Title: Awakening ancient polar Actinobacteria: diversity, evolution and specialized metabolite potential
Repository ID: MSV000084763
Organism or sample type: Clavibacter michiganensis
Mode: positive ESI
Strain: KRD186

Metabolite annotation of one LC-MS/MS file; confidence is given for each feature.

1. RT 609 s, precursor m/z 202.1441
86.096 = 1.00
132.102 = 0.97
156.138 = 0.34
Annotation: Ion C10H20NO3+, likely [M+H]+ of C10H19NO3; structure open. Estimated probability 0.98.
Peaks:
86.096 C5H12N+
132.102 C6H14NO2+
156.138 C9H18NO+

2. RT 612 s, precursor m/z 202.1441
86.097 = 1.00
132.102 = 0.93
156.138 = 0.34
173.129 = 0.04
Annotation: Ion C10H20NO3+, likely [M+H]+ of C10H19NO3; structure open. Estimated probability 0.98.
Peaks:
86.097 C5H12N+
132.102 C6H14NO2+
156.138 C9H18NO+

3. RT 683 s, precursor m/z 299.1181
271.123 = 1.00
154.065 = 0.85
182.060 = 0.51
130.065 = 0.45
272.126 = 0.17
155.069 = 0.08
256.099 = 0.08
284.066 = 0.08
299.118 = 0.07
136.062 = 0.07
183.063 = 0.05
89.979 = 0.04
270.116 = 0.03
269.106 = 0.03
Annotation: Ion formula C20H15N2O+; adduct and structure open. Estimated probability 0.93.
Peaks:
130.065 C9H8N+
154.065 C11H8N+
182.060 C12H8NO+
271.123 C19H15N2+
299.118 C20H15N2O+ precursor

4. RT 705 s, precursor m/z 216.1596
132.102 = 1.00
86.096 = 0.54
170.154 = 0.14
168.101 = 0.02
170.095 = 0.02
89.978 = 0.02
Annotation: Ion C11H22NO3+, likely [M+H]+ of C11H21NO3; structure open. Likely class: Carboxylic acids and derivatives. Estimated probability 0.98.
Peaks:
86.096 C5H12N+
132.102 C6H14NO2+
170.154 C10H20NO+
Possible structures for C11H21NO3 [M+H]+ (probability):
4-methyl-2-(3-methylbutanoylamino)pentanoic acid, CC(C)CC(=O)NC(CC(C)C)C(=O)O (in silico), p=0.05
4-methyl-2-(2-methylbutanoylamino)pentanoic acid, CCC(C)C(=O)NC(CC(C)C)C(=O)O, p=0.05
none of these, p=0.90

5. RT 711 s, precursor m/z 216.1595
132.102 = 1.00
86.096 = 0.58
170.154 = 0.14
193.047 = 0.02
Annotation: Ion C11H22NO3+, likely [M+H]+ of C11H21NO3; structure open. Likely class: Carboxylic acids and derivatives. Estimated probability 0.98.
Peaks:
86.096 C5H12N+
132.102 C6H14NO2+
170.154 C10H20NO+
Possible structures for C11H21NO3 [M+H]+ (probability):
4-methyl-2-(3-methylbutanoylamino)pentanoic acid, CC(C)CC(=O)NC(CC(C)C)C(=O)O (in silico), p=0.05
4-methyl-2-(2-methylbutanoylamino)pentanoic acid, CCC(C)C(=O)NC(CC(C)C)C(=O)O, p=0.05
none of these, p=0.90

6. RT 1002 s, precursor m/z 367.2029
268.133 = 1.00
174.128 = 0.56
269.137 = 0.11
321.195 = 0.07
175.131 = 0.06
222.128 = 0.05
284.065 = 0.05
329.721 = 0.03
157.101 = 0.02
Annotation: Ion C22H27N2O3+, likely [M+H]+ of C22H26N2O3; structure open. Estimated probability 0.98.
Peaks:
174.128 C12H16N+
222.128 C16H16N+
268.133 C17H18NO2+
Possible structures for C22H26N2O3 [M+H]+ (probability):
O=C(O)C(Cc1ccccc1)NC(Cc1ccccc1)C(=O)N1CCCC1 (in silico), p=0.11
CC(C)C(N)C(=O)N1Cc2ccccc2CC1C(=O)OCc1ccccc1, p=0.05
none of these, p=0.84

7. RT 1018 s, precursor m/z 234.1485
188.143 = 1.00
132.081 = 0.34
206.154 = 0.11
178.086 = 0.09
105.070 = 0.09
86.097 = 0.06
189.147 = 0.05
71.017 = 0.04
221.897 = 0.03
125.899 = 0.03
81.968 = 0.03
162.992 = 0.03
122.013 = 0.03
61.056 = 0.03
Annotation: Ion formula C14H20NO2+; adduct and structure open. Estimated probability 0.99.
Peaks:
86.097 C5H12N+
105.070 C8H9+
132.081 C9H10N+
178.086 C10H12NO2+
188.143 C13H18N+
206.154 C13H20NO+

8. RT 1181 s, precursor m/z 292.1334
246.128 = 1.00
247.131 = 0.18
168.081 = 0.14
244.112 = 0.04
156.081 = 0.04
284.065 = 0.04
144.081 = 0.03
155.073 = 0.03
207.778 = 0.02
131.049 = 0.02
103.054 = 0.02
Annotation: Ion C19H18NO2+, likely [M+H]+ of C19H17NO2; structure open. Estimated probability 0.92.
Peaks:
156.081 C11H10N+
168.081 C12H10N+
244.112 C18H14N+
246.128 C18H16N+
Possible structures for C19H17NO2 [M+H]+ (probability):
3-phenyl-2-(3-phenylpyrrol-1-yl)propanoic acid, O=C(O)C(Cc1ccccc1)n1ccc(-c2ccccc2)c1, p=0.26
2-(naphthalen-2-ylamino)-3-phenylpropanoic acid, O=C(O)C(Cc1ccccc1)Nc1ccc2ccccc2c1, p=0.26
none of these, p=0.48

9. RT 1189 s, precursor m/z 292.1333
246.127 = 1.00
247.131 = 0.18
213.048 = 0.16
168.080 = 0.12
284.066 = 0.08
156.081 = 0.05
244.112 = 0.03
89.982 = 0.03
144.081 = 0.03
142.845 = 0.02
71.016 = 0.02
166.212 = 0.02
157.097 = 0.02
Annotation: Ion C19H18NO2+, likely [M+H]+ of C19H17NO2; structure open. Estimated probability 0.91.
Peaks:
156.081 C11H10N+
168.080 C12H10N+
246.127 C18H16N+
Possible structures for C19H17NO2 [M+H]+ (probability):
3-phenyl-2-(3-phenylpyrrol-1-yl)propanoic acid, O=C(O)C(Cc1ccccc1)n1ccc(-c2ccccc2)c1, p=0.26
2-(naphthalen-2-ylamino)-3-phenylpropanoic acid, O=C(O)C(Cc1ccccc1)Nc1ccc2ccccc2c1, p=0.26
none of these, p=0.48

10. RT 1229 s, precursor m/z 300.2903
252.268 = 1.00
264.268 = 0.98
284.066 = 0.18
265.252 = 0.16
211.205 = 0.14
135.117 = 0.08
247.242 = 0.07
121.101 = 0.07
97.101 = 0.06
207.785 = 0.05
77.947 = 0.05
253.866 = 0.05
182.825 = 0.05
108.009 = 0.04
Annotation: Ion C18H38NO2+, likely [M+H]+ of C18H37NO2; structure open. Estimated probability 0.98.
Peaks:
97.101 C7H13+
121.101 C9H13+
135.117 C10H15+
211.205 C14H27O+
247.242 C18H31+
252.268 C17H34N+
264.268 C18H34N+
265.252 C18H33O+

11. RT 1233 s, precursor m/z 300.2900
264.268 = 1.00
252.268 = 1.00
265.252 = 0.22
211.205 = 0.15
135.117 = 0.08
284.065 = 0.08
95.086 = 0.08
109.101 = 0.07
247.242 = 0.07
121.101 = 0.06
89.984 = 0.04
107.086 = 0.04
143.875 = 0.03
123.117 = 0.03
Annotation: Ion C18H38NO2+, likely [M+H]+ of C18H37NO2; structure open. Estimated probability 0.99.
Peaks:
95.086 C7H11+
109.101 C8H13+
121.101 C9H13+
135.117 C10H15+
211.205 C14H27O+
247.242 C18H31+
264.268 C18H34N+
265.252 C18H33O+

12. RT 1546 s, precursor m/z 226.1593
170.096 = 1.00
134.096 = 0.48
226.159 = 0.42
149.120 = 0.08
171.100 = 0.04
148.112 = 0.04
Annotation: Ion formula C16H20N+; adduct and structure open. Estimated probability 1.00.
Peaks:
134.096 C9H12N+
170.096 C12H12N+
226.159 C16H20N+ precursor

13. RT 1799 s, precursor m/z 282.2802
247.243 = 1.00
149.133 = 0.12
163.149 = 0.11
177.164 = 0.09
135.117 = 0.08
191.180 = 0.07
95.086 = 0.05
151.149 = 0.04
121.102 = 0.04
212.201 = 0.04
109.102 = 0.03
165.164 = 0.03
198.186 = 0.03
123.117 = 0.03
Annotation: Ion formula C18H36NO+; adduct and structure open. Estimated probability 1.00.
Peaks:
95.086 C7H11+
135.117 C10H15+
149.133 C11H17+
247.243 C18H31+

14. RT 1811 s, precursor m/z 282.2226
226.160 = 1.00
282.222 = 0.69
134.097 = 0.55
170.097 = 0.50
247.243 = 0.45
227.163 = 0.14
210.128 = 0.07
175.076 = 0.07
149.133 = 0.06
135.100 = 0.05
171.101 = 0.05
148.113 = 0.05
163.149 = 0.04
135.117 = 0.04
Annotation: Ion C20H28N+, likely [M+H]+ of C20H27N; structure open. Likely class: Benzene and substituted derivatives. Estimated probability 0.99.
Peaks:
134.097 C9H12N+
148.113 C10H14N+
149.133 C11H17+
163.149 C12H19+
170.097 C12H12N+
210.128 C15H16N+
226.160 C16H20N+
282.222 C20H28N+ precursor
Possible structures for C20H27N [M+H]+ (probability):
DBDPA, CC(C)(C)c1ccc(Nc2ccc(C(C)(C)C)cc2)cc1, p=0.29
none of these, p=0.71

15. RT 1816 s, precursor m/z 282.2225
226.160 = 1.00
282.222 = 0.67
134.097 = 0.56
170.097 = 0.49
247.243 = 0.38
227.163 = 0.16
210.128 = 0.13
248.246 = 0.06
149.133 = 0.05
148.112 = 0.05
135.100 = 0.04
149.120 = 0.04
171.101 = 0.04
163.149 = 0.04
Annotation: Ion C20H28N+, likely [M+H]+ of C20H27N; structure open. Likely class: Benzene and substituted derivatives. Estimated probability 0.99.
Peaks:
134.097 C9H12N+
148.112 C10H14N+
149.133 C11H17+
170.097 C12H12N+
210.128 C15H16N+
226.160 C16H20N+
282.222 C20H28N+ precursor
Possible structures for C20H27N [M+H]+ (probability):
DBDPA, CC(C)(C)c1ccc(Nc2ccc(C(C)(C)C)cc2)cc1, p=0.29
none of these, p=0.71

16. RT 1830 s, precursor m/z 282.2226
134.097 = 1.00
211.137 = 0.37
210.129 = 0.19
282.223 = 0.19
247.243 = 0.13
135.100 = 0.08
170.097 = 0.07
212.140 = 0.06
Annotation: Ion C20H28N+, likely [M+H]+ of C20H27N; structure open. Likely class: Benzene and substituted derivatives. Estimated probability 0.99.
Peaks:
134.097 C9H12N+
170.097 C12H12N+
210.129 C15H16N+
211.137 C15H17N+•
282.223 C20H28N+ precursor
Possible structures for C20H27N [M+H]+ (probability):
N-phenyl-4-(2,4,4-trimethylpentan-2-yl)aniline, CC(C)(C)CC(C)(C)c1ccc(Nc2ccccc2)cc1, p=0.32
DBDPA, CC(C)(C)c1ccc(Nc2ccc(C(C)(C)C)cc2)cc1, p=0.04
none of these, p=0.64

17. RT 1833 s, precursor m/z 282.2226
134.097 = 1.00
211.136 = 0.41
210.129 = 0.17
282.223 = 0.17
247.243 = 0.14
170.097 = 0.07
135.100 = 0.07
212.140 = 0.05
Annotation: Ion C20H28N+, likely [M+H]+ of C20H27N; structure open. Estimated probability 0.99.
Peaks:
134.097 C9H12N+
170.097 C12H12N+
210.129 C15H16N+
211.136 C15H17N+•
282.223 C20H28N+ precursor
Possible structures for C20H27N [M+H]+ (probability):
N-phenyl-4-(2,4,4-trimethylpentan-2-yl)aniline, CC(C)(C)CC(C)(C)c1ccc(Nc2ccccc2)cc1, p=0.32
DBDPA, CC(C)(C)c1ccc(Nc2ccc(C(C)(C)C)cc2)cc1, p=0.04
none of these, p=0.64

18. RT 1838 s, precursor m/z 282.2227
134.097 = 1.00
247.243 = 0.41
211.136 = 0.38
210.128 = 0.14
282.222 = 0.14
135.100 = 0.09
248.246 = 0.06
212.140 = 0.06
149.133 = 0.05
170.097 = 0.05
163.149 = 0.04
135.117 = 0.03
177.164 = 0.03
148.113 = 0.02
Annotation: Ion C20H28N+, likely [M+H]+ of C20H27N; structure open. Likely class: Benzene and substituted derivatives. Estimated probability 0.96.
Peaks:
134.097 C9H12N+
149.133 C11H17+
163.149 C12H19+
170.097 C12H12N+
210.128 C15H16N+
211.136 C15H17N+•
282.222 C20H28N+ precursor
Possible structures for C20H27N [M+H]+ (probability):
N-phenyl-4-(2,4,4-trimethylpentan-2-yl)aniline, CC(C)(C)CC(C)(C)c1ccc(Nc2ccccc2)cc1, p=0.32
DBDPA, CC(C)(C)c1ccc(Nc2ccc(C(C)(C)C)cc2)cc1, p=0.04
none of these, p=0.64

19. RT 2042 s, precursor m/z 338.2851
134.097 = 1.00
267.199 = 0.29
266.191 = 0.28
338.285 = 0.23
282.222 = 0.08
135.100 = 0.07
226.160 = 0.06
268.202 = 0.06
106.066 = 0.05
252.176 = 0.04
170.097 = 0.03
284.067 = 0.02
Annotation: Ion formula C24H36N+; adduct and structure open. Likely class: Benzene and substituted derivatives. Estimated probability 1.00.
Peaks:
106.066 C7H8N+
134.097 C9H12N+
226.160 C16H20N+
252.176 C18H22N+
266.191 C19H24N+
267.199 C19H25N+•
282.222 C20H28N+
338.285 C24H36N+ precursor

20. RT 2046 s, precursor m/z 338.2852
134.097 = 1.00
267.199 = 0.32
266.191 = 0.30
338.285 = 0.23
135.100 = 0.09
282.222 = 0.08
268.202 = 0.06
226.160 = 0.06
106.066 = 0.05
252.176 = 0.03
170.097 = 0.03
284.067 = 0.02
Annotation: Ion formula C24H36N+; adduct and structure open. Likely class: Benzene and substituted derivatives. Estimated probability 1.00.
Peaks:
106.066 C7H8N+
134.097 C9H12N+
226.160 C16H20N+
266.191 C19H24N+
267.199 C19H25N+•
282.222 C20H28N+
338.285 C24H36N+ precursor

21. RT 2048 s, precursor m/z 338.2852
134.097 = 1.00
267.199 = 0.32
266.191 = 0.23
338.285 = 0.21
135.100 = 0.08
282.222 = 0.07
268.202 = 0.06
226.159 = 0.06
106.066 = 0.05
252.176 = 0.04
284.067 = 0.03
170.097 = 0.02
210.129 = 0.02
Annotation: Ion formula C24H36N+; adduct and structure open. Estimated probability 1.00.
Peaks:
106.066 C7H8N+
134.097 C9H12N+
226.159 C16H20N+
252.176 C18H22N+
266.191 C19H24N+
267.199 C19H25N+•
282.222 C20H28N+
338.285 C24H36N+ precursor

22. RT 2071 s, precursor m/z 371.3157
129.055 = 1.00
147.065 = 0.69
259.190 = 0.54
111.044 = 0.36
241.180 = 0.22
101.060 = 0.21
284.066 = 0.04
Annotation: Level 3: C22H42O4 | [M+H]+ | Di(2-ethylhexyl) adipate or isomer | CCCCC(CC)COC(=O)CCCCC(=O)OCC(CC)CCCC.
Peaks:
101.060 C5H9O2+
111.044 C6H7O2+
129.055 C6H9O3+
147.065 C6H11O4+
241.180 C14H25O3+
259.190 C14H27O4+

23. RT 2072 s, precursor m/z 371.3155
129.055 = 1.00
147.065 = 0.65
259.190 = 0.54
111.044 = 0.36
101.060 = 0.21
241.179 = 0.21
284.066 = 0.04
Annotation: Level 3: C22H42O4 | [M+H]+ | Di(2-ethylhexyl) adipate or isomer | CCCCC(CC)COC(=O)CCCCC(=O)OCC(CC)CCCC. Compound class: Fatty Acyls.
Peaks:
101.060 C5H9O2+
111.044 C6H7O2+
129.055 C6H9O3+
147.065 C6H11O4+
241.179 C14H25O3+
259.190 C14H27O4+

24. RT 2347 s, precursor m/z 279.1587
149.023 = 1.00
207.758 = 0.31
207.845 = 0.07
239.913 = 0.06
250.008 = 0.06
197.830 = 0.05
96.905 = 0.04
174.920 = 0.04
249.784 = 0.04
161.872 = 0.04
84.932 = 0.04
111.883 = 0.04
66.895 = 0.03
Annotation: Unassigned.

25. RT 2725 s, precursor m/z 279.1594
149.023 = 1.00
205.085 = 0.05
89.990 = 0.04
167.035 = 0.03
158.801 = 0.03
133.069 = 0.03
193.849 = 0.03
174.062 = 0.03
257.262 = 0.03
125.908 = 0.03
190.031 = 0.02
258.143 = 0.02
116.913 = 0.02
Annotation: Ion C16H23O4+, likely [M+H]+ of C16H22O4; structure open. Likely class: Benzene and substituted derivatives. Estimated probability 0.90.
Peaks:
149.023 C8H5O3+
Possible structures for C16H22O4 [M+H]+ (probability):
Dibutyl phthalate, CCCCOC(=O)c1ccccc1C(=O)OCCCC, p=0.30
Diisobutyl phthalate, CC(C)COC(=O)c1ccccc1C(=O)OCC(C)C, p=0.07
Octyl hydrogen phthalate, CCCCCCCCOC(=O)c1ccccc1C(=O)O, p=0.06
2-O-butan-2-yl 1-O-butyl benzene-1,2-dicarboxylate, CCCCOC(=O)c1ccccc1C(=O)OC(C)CC, p=0.05
none of these, p=0.52
